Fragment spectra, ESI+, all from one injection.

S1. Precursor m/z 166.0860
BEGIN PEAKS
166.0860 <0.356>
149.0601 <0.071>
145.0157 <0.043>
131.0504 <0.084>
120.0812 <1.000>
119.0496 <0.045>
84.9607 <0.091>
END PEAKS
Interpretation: Ion formula C9H12NO2+; adduct and structure open. (p = 1.00). RT 32 s.
Possible structures (probability): Cinnamic acid, O=C(O)C=Cc1ccccc1 as [M+NH4]+ 26% | Phenylalanine, NC(Cc1ccccc1)C(=O)O as [M+H]+ 14% | not listed 60%
Annotated peaks: 166.0860: precursor | 149.0601: C9H9O2+ (loss of NH3) | 120.0812: C8H10N+ (loss of CH2O2) | 119.0496: C8H7O+ (loss of CH5NO)

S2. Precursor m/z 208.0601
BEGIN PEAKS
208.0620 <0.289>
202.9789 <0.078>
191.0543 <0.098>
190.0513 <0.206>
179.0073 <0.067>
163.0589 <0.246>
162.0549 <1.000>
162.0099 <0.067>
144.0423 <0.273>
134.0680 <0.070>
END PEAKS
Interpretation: Ion formula C10H10NO4+; adduct and structure open. (p = 0.92). RT 40 s.
Annotated peaks: 208.0620: precursor | 162.0549: C9H8NO2+ (loss of CH2O2)

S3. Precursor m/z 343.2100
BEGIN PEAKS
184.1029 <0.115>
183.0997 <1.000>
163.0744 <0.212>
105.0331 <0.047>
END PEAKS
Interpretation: Ion formula C16H32NaO6+; adduct and structure open. (p = 0.99). RT 59 s.
Annotated peaks: 183.0997: C8H16NaO3+ | 163.0744: C10H11O2+ | 105.0331: C7H5O+

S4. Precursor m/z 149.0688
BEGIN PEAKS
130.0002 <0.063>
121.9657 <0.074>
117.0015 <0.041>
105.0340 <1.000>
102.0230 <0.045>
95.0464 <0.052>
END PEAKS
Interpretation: No confident match or formula. RT 93 s.

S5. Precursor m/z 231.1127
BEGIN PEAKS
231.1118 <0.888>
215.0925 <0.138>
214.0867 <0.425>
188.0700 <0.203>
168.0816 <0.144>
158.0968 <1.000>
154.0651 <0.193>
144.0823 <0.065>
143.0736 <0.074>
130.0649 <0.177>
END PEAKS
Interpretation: [M+H]+ of C13H14N2O2. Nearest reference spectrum Tetrahydroharman-3-carboxylic acid, C1c2c([nH]c3ccccc23)C(C)NC1C(=O)O; the fit is partial, so an isomer is as likely. (Harmala alkaloids). RT 106 s.
Annotated peaks: 231.1118: precursor | 214.0867: C13H12NO2+ (loss of NH3) | 188.0700: C11H10NO2+ (loss of C2H5N) | 158.0968: C11H12N+ (loss of C2H3NO2) | 154.0651: C11H8N+ (loss of C2H7NO2) | 130.0649: C9H8N+

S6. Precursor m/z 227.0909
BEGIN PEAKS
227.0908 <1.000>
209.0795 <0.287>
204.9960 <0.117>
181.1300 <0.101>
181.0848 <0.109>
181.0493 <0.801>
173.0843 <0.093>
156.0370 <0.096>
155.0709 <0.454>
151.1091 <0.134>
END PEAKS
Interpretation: Ion formula C11H15O5+; adduct and structure open. (p = 0.97). RT 132 s.
Possible structures for C11H14O5 [M+H]+ (probability): COc1cc(C(=O)CCO)cc(OC)c1O 18% | not listed 82%
Annotated peaks: 227.0908: precursor | 209.0795: C11H13O4+ (loss of H2O) | 181.0848: C10H13O3+ (loss of CH2O2) | 181.0493: C9H9O4+ (loss of C2H6O) | 155.0709: C8H11O3+ (loss of C3H4O2)

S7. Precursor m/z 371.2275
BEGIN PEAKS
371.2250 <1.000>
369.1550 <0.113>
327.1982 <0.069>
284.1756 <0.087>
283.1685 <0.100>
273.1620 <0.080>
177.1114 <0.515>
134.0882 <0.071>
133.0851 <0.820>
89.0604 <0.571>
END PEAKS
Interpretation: Ion formula C16H35O9+; adduct and structure open. (p = 0.91). RT 137 s.
Annotated peaks: 177.1114: C8H17O4+ | 133.0851: C6H13O3+ | 89.0604: C4H9O2+

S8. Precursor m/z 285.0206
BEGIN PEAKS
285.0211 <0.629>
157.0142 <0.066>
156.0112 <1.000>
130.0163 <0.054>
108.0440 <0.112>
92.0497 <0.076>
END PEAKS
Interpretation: Ion formula C10H10ClN4O2S+; adduct and structure open. Class: Benzene and substituted derivatives. (p = 1.00). RT 155 s.
Annotated peaks: 285.0211: precursor | 156.0112: C6H6NO2S+ | 130.0163: C4H5ClN3+ | 108.0440: C6H6NO+ | 92.0497: C6H6N+

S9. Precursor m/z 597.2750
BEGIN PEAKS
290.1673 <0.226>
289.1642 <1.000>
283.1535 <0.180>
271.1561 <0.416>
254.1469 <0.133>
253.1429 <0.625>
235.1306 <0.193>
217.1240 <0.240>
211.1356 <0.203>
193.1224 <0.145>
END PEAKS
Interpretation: Ion C26H45O15+, likely [M+H]+ of C26H44O15; structure open. (p = 0.92). RT 160 s.
Annotated peaks: 289.1642: C14H25O6+ | 283.1535: C15H23O5+ | 253.1429: C14H21O4+ | 193.1224: C12H17O2+

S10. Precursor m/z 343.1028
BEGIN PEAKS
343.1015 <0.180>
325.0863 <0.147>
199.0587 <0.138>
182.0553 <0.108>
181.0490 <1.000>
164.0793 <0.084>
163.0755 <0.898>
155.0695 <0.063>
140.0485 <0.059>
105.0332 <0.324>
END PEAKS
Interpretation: Ion formula C15H19O9+; adduct and structure open. (p = 0.99). RT 164 s.
Annotated peaks: 343.1015: precursor | 199.0587: C9H11O5+ | 181.0490: C9H9O4+ | 163.0755: C10H11O2+ | 155.0695: C8H11O3+ | 105.0332: C7H5O+

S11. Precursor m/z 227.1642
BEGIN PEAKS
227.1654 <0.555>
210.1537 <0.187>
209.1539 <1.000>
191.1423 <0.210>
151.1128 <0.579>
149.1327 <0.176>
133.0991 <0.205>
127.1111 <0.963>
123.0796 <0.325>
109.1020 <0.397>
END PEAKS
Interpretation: Ion C13H23O3+, likely [M+H]+ of C13H22O3; structure open. (p = 0.93). RT 167 s.
Annotated peaks: 227.1654: precursor | 209.1539: C13H21O2+ (loss of H2O) | 191.1423: C13H19O+ (loss of 2 H2O) | 149.1327: C11H17+ (loss of C2H6O3) | 127.1111: C8H15O+ | 123.0796: C8H11O+

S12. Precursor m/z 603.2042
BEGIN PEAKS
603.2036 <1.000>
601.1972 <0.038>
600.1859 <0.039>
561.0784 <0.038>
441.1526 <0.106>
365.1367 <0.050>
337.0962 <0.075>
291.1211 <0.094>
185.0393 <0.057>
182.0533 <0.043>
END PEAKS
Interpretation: Ion formula C28H36NaO13+; adduct and structure open. (p = 0.91). RT 176 s.
Annotated peaks: 603.2036: precursor | 337.0962: C9H21O13+

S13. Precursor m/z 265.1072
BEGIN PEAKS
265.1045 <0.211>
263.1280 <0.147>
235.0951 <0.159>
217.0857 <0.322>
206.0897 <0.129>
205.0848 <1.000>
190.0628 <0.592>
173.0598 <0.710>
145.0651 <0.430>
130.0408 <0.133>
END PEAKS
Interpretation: Ion formula C14H17O5+; adduct and structure open. (p = 1.00). RT 176 s.
Annotated peaks: 265.1045: precursor | 235.0951: C13H15O4+ (loss of CH2O) | 217.0857: C13H13O3+ (loss of CH4O2) | 205.0848: C12H13O3+ (loss of C2H4O2) | 190.0628: C11H10O3+• | 173.0598: C11H9O2+ (loss of C3H8O3) | 145.0651: C10H9O+ | 130.0408: C9H6O+•

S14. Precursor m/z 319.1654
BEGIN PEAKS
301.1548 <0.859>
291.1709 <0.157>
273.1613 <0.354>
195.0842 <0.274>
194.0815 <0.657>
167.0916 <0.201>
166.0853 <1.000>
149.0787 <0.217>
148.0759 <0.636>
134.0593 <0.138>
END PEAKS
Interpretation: Ion C17H23N2O4+, likely [M+H]+ of C17H22N2O4; structure open. (p = 0.93). RT 192 s.
Annotated peaks: 301.1548: C17H21N2O3+ (loss of H2O) | 291.1709: C16H23N2O3+ (loss of CO) | 194.0815: C10H12NO3+ | 166.0853: C9H12NO2+ | 148.0759: C9H10NO+ | 134.0593: C8H8NO+

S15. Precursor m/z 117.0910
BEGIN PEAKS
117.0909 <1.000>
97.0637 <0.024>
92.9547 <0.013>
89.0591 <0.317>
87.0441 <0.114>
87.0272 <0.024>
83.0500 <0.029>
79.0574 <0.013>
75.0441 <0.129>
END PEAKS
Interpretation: Ion C6H13O2+, likely [M+H]+ of C6H12O2; structure open. Class: Fatty Acyls. (p = 0.98). RT 197 s.
Possible structures for C6H12O2 [M+H]+ (probability): hexanoate, CCCCCC(=O)O 37% | 4-Methylvaleric acid, CC(C)CCC(=O)O 7% | 2-Methylvaleric Acid, CCCC(C)C(=O)O 4% | 2,2-dimethylbutyric acid, CCC(C)(C)C(=O)O 3% | 2-ethylbutyric acid, CCC(CC)C(=O)O 3% | not listed 46%
Annotated peaks: 117.0909: precursor | 89.0591: C4H9O2+ (loss of C2H4) | 87.0441: C4H7O2+ (loss of C2H6) | 83.0500: C5H7O+ (loss of CH6O) | 75.0441: C3H7O2+ (loss of C3H6)

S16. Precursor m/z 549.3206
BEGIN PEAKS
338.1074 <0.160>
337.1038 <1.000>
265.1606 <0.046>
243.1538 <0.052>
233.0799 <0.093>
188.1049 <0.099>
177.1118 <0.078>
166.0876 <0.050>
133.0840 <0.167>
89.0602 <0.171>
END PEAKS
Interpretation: Not annotated. RT 202 s.

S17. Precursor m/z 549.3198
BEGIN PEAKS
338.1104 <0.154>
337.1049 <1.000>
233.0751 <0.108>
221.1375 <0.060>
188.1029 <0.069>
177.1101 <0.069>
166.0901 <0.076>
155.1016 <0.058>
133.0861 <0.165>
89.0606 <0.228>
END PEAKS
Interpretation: No annotation. RT 203 s.

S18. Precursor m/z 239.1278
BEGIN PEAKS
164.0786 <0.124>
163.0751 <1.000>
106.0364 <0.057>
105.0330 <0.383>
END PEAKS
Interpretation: Ion C13H19O4+, likely [M+H]+ of C13H18O4; structure open. Class: Benzene and substituted derivatives. (p = 1.00). RT 228 s.
Possible structures for C13H18O4 [M+H]+ (probability): 1-(2-hydroxypropoxy)propan-2-yl benzoate, CC(O)COCC(C)OC(=O)c1ccccc1 30% | 3-(3-hydroxypropoxy)propyl benzoate, O=C(OCCCOCCCO)c1ccccc1 12% | 2-(2-hydroxypropoxy)propyl benzoate, CC(O)COC(C)COC(=O)c1ccccc1 6% | 1-(1-hydroxypropan-2-yloxy)propan-2-yl benzoate, CC(CO)OCC(C)OC(=O)c1ccccc1 6% | 2-(1-hydroxypropan-2-yloxy)propyl benzoate, CC(CO)OC(C)COC(=O)c1ccccc1 3% | not listed 43%
Annotated peaks: 163.0751: C10H11O2+ (loss of C3H8O2) | 105.0330: C7H5O+

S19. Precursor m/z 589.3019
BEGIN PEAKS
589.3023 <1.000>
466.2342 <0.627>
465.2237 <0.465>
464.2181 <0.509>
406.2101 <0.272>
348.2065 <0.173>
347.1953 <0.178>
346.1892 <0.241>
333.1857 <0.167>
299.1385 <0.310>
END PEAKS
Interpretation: Ion C33H41N4O6+, likely [M+H]+ of C33H40N4O6; structure open. Class: Tetrapyrroles and derivatives. (p = 0.93). RT 237 s.
Annotated peaks: 589.3023: precursor | 466.2342: C26H32N3O5+ | 465.2237: C26H31N3O5+• | 464.2181: C26H30N3O5+ | 406.2101: C24H28N3O3+ | 348.2065: C22H26N3O+ | 347.1953: C19H27N2O4+ | 346.1892: C22H24N3O+ | 333.1857: C23H25O2+ | 299.1385: C17H19N2O3+

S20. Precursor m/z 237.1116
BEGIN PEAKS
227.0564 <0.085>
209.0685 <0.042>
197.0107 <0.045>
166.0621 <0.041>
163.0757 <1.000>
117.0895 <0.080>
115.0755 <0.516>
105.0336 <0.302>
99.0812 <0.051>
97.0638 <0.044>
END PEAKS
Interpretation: Ion C13H17O4+, likely [M+H]+ of C13H16O4; structure open. Class: Benzene and substituted derivatives. (p = 0.95). RT 248 s.
Possible structures for C13H16O4 [M+H]+ (probability): 3-propanoyloxypropyl benzoate, CCC(=O)OCCCOC(=O)c1ccccc1 11% | CC(=O)COCC(C)OC(=O)c1ccccc1 (in silico) 5% | not listed 84%
Annotated peaks: 163.0757: C10H11O2+ (loss of C3H6O2) | 115.0755: C6H11O2+ | 105.0336: C7H5O+ | 99.0812: C6H11O+ | 97.0638: C6H9O+

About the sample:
Organism or sample type: Homo sapiens
MS platform: maXis
Sample metadata: material: feces
Project: Danone fermentation study
Accession: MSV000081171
